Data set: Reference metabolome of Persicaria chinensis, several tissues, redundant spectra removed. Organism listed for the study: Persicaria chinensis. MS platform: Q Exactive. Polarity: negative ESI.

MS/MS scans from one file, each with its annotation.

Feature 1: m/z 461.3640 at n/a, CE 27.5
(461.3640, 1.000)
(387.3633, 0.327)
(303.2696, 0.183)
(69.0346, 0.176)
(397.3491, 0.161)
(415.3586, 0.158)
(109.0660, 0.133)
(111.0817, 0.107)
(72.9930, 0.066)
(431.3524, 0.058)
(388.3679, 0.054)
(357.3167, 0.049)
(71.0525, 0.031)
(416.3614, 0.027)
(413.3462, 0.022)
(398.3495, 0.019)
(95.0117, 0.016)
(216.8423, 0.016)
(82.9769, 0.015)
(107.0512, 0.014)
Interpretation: The ion is C29H49O4-.
Fragment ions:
- 69.0346: C4H5O-
- 72.9930: C2HO3-
- 107.0512: C7H7O-
- 109.0660: C7H9O-
- 111.0817: C7H11O-
- 303.2696: C21H35O-
- 357.3167: C25H41O-
- 387.3633: C27H47O-
- 397.3491: C28H45O-
- 415.3586: C28H47O2-
- 431.3524: C28H47O3-
- 461.3640: C29H49O4- precursor

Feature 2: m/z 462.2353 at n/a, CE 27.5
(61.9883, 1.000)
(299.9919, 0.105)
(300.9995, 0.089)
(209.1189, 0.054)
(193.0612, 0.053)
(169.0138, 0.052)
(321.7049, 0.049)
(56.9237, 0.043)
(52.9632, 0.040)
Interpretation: Unassigned.

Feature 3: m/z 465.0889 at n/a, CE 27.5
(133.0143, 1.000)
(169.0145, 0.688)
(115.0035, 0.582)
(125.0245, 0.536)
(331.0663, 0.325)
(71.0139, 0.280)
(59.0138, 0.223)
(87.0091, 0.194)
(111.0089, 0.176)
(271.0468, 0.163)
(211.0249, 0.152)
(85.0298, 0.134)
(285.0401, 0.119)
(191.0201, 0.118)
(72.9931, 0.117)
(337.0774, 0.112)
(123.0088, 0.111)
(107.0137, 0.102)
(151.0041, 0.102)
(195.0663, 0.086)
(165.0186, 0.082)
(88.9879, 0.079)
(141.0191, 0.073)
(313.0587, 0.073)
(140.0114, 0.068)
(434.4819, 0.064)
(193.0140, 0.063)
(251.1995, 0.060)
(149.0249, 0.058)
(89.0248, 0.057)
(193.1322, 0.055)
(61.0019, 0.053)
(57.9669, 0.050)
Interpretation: Ion formula probably C17H21O15-.
Fragment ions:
- 59.0138: C2H3O2-
- 71.0139: C3H3O2-
- 72.9931: C2HO3-
- 85.0298: C4H5O2-
- 87.0091: C3H3O3-
- 88.9879: C2HO4-
- 89.0248: C3H5O3-
- 111.0089: C5H3O3-
- 115.0035: C4H3O4-
- 125.0245: C6H5O3-
- 133.0143: C4H5O5-
- 141.0191: C6H5O4-
- 149.0249: C8H5O3-
- 165.0186: C8H5O4-
- 169.0145: C7H5O5-
- 191.0201: C6H7O7-
- 193.0140: C9H5O5-
- 195.0663: C10H11O4-
- 211.0249: C9H7O6-
- 271.0468: C11H11O8-
- 285.0401: C15H9O6-
- 337.0774: C12H17O11-

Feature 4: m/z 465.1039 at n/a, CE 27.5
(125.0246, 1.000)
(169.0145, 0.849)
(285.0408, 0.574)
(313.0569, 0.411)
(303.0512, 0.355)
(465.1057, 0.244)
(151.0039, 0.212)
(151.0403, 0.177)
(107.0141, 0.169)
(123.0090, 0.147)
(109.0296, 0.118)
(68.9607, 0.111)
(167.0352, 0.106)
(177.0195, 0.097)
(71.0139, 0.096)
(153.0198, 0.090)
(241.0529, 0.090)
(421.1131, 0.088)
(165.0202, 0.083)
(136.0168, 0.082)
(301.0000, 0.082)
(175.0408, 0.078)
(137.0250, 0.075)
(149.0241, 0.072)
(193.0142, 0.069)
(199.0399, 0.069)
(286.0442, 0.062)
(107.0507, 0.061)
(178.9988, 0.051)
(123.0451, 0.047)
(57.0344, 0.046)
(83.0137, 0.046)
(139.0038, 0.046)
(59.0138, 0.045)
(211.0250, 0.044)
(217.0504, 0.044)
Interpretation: C21H21O12-; most likely C21H22O12 as [M-H]-. No structure assigned.
Fragment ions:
- 57.0344: C3H5O-
- 59.0138: C2H3O2-
- 71.0139: C3H3O2-
- 83.0137: C4H3O2-
- 107.0507: C7H7O-
- 109.0296: C6H5O2-
- 123.0451: C7H7O2-
- 125.0246: C6H5O3-
- 137.0250: C7H5O3-
- 149.0241: C8H5O3-
- 151.0403: C8H7O3-
- 153.0198: C7H5O4-
- 165.0202: C8H5O4-
- 167.0352: C8H7O4-
- 169.0145: C7H5O5-
- 175.0408: C10H7O3-
- 177.0195: C9H5O4-
- 193.0142: C9H5O5-
- 199.0399: C12H7O3-
- 211.0250: C9H7O6-
- 217.0504: C12H9O4-
- 285.0408: C15H9O6-
- 303.0512: C15H11O7-
- 313.0569: C13H13O9-
- 465.1057: C21H21O12- precursor

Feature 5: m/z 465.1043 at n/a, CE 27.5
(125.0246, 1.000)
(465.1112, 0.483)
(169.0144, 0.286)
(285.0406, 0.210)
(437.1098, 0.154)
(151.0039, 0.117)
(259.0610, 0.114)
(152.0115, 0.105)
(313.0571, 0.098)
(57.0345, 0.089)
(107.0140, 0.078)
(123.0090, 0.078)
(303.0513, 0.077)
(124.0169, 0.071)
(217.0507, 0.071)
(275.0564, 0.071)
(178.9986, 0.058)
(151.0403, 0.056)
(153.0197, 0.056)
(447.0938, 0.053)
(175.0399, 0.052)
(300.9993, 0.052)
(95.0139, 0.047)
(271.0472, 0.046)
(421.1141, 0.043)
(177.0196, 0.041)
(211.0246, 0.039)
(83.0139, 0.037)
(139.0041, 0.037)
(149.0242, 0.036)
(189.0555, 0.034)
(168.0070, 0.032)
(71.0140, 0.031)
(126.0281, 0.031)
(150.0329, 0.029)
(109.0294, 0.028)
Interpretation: C21H21O12-; most likely C21H22O12 as [M-H]-. No structure assigned.
Fragment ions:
- 57.0345: C3H5O-
- 95.0139: C5H3O2-
- 125.0246: C6H5O3-
- 151.0403: C8H7O3-
- 152.0115: C7H4O4-•
- 153.0197: C7H5O4-
- 169.0144: C7H5O5-
- 175.0399: C10H7O3-
- 177.0196: C9H5O4-
- 217.0507: C12H9O4-
- 259.0610: C14H11O5-
- 271.0472: C11H11O8-
- 275.0564: C14H11O6-
- 285.0406: C15H9O6-
- 303.0513: C15H11O7-
- 313.0571: C13H13O9-
- 421.1141: C20H21O10-
- 437.1098: C20H21O11-
- 447.0938: C21H19O11-

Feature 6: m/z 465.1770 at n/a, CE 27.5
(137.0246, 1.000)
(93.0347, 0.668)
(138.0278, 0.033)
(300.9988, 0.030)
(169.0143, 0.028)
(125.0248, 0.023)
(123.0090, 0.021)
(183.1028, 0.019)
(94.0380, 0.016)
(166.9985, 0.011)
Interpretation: C23H29O10-; most likely C23H30O10 as [M-H]-. No structure assigned.
Fragment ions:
- 93.0347: C6H5O-
- 137.0246: C7H5O3-

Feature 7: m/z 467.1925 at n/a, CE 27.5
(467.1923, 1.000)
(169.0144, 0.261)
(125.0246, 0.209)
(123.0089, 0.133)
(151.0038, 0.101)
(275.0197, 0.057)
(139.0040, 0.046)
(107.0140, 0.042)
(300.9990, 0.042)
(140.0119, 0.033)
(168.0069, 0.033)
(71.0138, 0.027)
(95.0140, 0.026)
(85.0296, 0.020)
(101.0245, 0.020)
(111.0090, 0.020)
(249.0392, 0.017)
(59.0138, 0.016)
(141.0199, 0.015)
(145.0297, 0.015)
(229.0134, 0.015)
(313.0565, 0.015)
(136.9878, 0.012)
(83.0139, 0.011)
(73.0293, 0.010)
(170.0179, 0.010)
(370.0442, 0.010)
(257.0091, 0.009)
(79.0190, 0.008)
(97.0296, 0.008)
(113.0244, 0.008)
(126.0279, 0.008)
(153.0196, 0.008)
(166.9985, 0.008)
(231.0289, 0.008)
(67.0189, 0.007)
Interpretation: C23H31O10-; most likely C23H32O10 as [M-H]-. No structure assigned.
Ranked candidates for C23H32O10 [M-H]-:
- CC1=CCC(C(C)(C)OC2OC(COC(=O)c3cc(O)c(O)c(O)c3)C(O)C(O)C2O)CC1, p=0.12
- CC1(C)C2CCC1(C)C(OC1OC(COC(=O)c3cc(O)c(O)c(O)c3)C(O)C(O)C1O)C2 (in silico), p=0.03
- other, p=0.85
Fragment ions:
- 59.0138: C2H3O2-
- 71.0138: C3H3O2-
- 83.0139: C4H3O2-
- 85.0296: C4H5O2-
- 95.0140: C5H3O2-
- 101.0245: C4H5O3-
- 111.0090: C5H3O3-
- 125.0246: C6H5O3-
- 140.0119: C6H4O4-•
- 141.0199: C6H5O4-
- 145.0297: C9H5O2-
- 168.0069: C7H4O5-•
- 169.0144: C7H5O5-
- 313.0565: C13H13O9-
- 467.1923: C23H31O10- precursor

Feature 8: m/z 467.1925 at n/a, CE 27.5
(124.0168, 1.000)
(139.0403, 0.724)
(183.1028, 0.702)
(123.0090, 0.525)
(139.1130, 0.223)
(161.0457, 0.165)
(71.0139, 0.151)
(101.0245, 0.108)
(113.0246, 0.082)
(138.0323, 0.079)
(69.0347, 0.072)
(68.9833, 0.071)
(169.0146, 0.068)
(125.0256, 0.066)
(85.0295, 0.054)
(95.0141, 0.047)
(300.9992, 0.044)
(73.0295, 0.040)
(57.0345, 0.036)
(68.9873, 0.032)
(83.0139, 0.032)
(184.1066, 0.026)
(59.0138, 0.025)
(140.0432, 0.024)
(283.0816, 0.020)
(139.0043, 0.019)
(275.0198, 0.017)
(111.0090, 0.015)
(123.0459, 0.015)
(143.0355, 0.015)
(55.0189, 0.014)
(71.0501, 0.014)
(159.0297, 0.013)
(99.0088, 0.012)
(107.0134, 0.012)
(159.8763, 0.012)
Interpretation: C23H31O10-; most likely C23H32O10 as [M-H]-. No structure assigned.
Fragment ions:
- 69.0347: C4H5O-
- 71.0139: C3H3O2-
- 73.0295: C3H5O2-
- 85.0295: C4H5O2-
- 95.0141: C5H3O2-
- 101.0245: C4H5O3-
- 113.0246: C5H5O3-
- 124.0168: C6H4O3-•
- 125.0256: C6H5O3-
- 139.0403: C7H7O3-
- 139.1130: C9H15O-
- 161.0457: C6H9O5-
- 169.0146: C7H5O5-
- 183.1028: C10H15O3-

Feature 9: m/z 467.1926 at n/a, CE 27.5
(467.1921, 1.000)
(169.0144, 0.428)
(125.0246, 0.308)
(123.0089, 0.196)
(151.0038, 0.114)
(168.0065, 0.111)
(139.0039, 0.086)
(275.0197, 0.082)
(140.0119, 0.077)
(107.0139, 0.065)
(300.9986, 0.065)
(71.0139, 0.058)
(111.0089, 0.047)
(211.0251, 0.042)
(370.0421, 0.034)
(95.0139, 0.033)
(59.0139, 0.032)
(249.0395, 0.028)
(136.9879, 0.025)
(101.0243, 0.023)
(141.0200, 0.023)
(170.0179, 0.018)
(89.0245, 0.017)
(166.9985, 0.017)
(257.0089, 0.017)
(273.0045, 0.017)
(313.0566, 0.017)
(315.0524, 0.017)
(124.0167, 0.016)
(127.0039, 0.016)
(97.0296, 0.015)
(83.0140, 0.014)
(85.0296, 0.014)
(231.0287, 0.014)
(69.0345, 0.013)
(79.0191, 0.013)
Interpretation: C23H31O10-; most likely C23H32O10 as [M-H]-. No structure assigned.
Ranked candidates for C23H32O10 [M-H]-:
- CC1=CCC(C(C)(C)OC2OC(COC(=O)c3cc(O)c(O)c(O)c3)C(O)C(O)C2O)CC1, p=0.12
- CC1(C)C2CCC1(C)C(OC1OC(COC(=O)c3cc(O)c(O)c(O)c3)C(O)C(O)C1O)C2 (in silico), p=0.03
- other, p=0.85
Fragment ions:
- 59.0139: C2H3O2-
- 71.0139: C3H3O2-
- 95.0139: C5H3O2-
- 101.0243: C4H5O3-
- 111.0089: C5H3O3-
- 125.0246: C6H5O3-
- 140.0119: C6H4O4-•
- 141.0200: C6H5O4-
- 168.0065: C7H4O5-•
- 169.0144: C7H5O5-
- 211.0251: C9H7O6-
- 467.1921: C23H31O10- precursor

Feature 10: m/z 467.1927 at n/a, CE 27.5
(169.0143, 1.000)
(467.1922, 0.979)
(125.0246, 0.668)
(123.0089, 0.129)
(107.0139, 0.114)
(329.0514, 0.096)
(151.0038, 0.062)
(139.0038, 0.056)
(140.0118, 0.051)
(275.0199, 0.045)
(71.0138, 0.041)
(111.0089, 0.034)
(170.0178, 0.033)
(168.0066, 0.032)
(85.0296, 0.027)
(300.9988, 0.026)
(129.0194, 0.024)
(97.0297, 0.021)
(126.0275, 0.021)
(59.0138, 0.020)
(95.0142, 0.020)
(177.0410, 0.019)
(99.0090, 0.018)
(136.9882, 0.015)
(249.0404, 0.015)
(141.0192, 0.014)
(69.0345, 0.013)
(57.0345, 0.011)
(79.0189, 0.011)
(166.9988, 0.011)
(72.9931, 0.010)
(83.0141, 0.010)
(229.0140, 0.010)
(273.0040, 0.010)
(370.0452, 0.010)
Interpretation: C23H31O10-; most likely C23H32O10 as [M-H]-. No structure assigned.
Fragment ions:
- 71.0138: C3H3O2-
- 125.0246: C6H5O3-
- 169.0143: C7H5O5-
- 329.0514: C13H13O10-
- 467.1922: C23H31O10- precursor

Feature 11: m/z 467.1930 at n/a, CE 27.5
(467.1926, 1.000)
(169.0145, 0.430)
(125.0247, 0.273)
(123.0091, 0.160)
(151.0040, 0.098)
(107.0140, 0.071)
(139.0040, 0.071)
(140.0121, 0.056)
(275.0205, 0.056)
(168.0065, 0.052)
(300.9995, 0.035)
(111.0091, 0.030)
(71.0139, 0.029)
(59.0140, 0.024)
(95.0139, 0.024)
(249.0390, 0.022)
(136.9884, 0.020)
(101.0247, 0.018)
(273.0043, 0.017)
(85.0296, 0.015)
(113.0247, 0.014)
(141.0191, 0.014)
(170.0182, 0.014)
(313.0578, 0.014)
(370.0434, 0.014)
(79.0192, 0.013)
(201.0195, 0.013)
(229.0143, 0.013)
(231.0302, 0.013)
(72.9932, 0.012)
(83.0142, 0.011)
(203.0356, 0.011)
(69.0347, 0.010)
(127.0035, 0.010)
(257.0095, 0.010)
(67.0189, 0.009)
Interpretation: C23H31O10-; most likely C23H32O10 as [M-H]-. No structure assigned.
Ranked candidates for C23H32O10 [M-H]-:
- CC1=CCC(C(C)(C)OC2OC(COC(=O)c3cc(O)c(O)c(O)c3)C(O)C(O)C2O)CC1, p=0.12
- CC1(C)C2CCC1(C)C(OC1OC(COC(=O)c3cc(O)c(O)c(O)c3)C(O)C(O)C1O)C2 (in silico), p=0.03
- other, p=0.85
Fragment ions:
- 59.0140: C2H3O2-
- 71.0139: C3H3O2-
- 95.0139: C5H3O2-
- 101.0247: C4H5O3-
- 111.0091: C5H3O3-
- 125.0247: C6H5O3-
- 140.0121: C6H4O4-•
- 168.0065: C7H4O5-•
- 169.0145: C7H5O5-
- 467.1926: C23H31O10- precursor

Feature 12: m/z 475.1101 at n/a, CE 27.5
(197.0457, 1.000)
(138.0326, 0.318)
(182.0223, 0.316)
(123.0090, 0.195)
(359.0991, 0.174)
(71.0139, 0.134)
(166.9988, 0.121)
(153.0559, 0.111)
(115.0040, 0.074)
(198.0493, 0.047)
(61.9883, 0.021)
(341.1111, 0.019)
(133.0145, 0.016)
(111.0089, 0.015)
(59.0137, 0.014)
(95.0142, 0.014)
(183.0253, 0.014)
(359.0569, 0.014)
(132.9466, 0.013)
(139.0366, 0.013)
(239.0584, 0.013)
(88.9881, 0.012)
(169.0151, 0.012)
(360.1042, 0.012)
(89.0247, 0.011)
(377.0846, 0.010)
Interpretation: C19H23O14-; most likely C19H24O14 as [M-H]-. No structure assigned.
Ranked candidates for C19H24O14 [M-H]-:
- COc1cc(C(=O)OC(CC(=O)O)C(=O)O)cc(OC)c1OC1OC(CO)C(O)C(O)C1O (in silico), p=0.15
- other, p=0.85
Fragment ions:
- 71.0139: C3H3O2-
- 115.0040: C4H3O4-
- 138.0326: C7H6O3-•
- 153.0559: C8H9O3-
- 182.0223: C8H6O5-•
- 197.0457: C9H9O5-
- 359.0991: C15H19O10-

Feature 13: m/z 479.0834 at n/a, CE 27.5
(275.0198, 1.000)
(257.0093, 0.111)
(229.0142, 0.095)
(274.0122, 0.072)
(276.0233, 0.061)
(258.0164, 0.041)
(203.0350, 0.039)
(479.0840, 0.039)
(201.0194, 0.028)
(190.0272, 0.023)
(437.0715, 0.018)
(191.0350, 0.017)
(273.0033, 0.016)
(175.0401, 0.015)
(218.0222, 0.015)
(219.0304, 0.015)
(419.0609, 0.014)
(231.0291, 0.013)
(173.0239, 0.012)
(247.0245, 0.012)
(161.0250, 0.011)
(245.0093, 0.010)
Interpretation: C21H19O13-; most likely C21H20O13 as [M-H]-. No structure assigned. Class: Benzopyrans.
Fragment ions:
- 275.0198: C13H7O7-
- 479.0840: C21H19O13- precursor

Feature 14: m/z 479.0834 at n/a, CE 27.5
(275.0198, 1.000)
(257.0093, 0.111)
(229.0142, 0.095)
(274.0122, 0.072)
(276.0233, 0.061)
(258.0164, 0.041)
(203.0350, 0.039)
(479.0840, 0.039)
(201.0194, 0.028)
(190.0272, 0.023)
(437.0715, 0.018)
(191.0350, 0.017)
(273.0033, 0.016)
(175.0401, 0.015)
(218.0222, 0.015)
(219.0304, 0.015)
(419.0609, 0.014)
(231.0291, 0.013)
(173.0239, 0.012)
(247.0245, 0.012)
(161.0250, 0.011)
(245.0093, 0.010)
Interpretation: C21H19O13-; most likely C21H20O13 as [M-H]-. No structure assigned. Class: Benzopyrans.
Fragment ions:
- 275.0198: C13H7O7-
- 479.0840: C21H19O13- precursor

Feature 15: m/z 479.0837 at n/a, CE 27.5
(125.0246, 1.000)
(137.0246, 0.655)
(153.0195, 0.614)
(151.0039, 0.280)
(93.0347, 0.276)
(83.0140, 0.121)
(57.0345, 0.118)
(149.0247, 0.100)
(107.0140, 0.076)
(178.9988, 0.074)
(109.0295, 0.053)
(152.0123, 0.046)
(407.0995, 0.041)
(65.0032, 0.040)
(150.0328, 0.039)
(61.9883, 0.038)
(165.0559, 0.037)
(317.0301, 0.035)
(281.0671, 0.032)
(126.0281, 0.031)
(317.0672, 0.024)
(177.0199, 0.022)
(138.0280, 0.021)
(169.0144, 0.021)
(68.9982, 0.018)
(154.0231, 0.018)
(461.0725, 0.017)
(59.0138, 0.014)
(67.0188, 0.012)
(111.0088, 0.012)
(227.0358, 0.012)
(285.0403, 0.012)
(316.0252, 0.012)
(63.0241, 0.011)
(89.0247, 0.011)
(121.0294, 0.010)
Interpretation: C21H19O13-; most likely C21H20O13 as [M-H]-. No structure assigned.
Fragment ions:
- 57.0345: C3H5O-
- 65.0032: C4HO-
- 83.0140: C4H3O2-
- 93.0347: C6H5O-
- 109.0295: C6H5O2-
- 125.0246: C6H5O3-
- 137.0246: C7H5O3-
- 149.0247: C8H5O3-
- 153.0195: C7H5O4-
- 407.0995: C19H19O10-

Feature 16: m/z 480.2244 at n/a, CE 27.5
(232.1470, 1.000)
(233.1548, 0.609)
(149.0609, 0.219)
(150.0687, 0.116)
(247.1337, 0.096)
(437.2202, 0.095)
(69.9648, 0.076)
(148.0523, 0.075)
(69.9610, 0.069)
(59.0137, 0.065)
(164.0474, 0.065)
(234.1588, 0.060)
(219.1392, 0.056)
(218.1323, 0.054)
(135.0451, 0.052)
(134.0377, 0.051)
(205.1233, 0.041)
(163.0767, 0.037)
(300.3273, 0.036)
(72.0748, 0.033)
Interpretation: Unknown.

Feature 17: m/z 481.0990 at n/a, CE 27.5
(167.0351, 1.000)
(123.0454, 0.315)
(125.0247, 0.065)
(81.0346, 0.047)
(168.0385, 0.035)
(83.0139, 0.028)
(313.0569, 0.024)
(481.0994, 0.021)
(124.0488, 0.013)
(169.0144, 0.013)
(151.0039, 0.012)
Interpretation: C21H21O13-; most likely C21H22O13 as [M-H]-. No structure assigned.
Fragment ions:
- 81.0346: C5H5O-
- 123.0454: C7H7O2-
- 125.0247: C6H5O3-
- 167.0351: C8H7O4-
- 481.0994: C21H21O13- precursor

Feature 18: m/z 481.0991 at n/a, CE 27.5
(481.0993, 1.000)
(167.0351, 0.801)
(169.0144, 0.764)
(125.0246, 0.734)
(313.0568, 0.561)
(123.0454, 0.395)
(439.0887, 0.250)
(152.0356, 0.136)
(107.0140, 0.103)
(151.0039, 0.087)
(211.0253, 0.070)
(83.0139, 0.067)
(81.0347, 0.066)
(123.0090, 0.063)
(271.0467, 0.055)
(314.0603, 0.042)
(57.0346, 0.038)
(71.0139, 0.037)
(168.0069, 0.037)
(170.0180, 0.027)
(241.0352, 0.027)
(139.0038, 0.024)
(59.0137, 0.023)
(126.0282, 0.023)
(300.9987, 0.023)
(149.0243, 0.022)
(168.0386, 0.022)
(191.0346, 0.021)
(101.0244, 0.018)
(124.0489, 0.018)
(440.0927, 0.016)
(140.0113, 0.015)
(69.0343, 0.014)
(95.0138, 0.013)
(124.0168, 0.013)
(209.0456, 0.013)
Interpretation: The ion is C21H21O13-. Class: Organooxygen compounds.
Fragment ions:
- 57.0346: C3H5O-
- 71.0139: C3H3O2-
- 81.0347: C5H5O-
- 83.0139: C4H3O2-
- 123.0454: C7H7O2-
- 125.0246: C6H5O3-
- 167.0351: C8H7O4-
- 169.0144: C7H5O5-
- 211.0253: C9H7O6-
- 271.0467: C11H11O8-
- 313.0568: C13H13O9-
- 439.0887: C19H19O12-
- 481.0993: C21H21O13- precursor
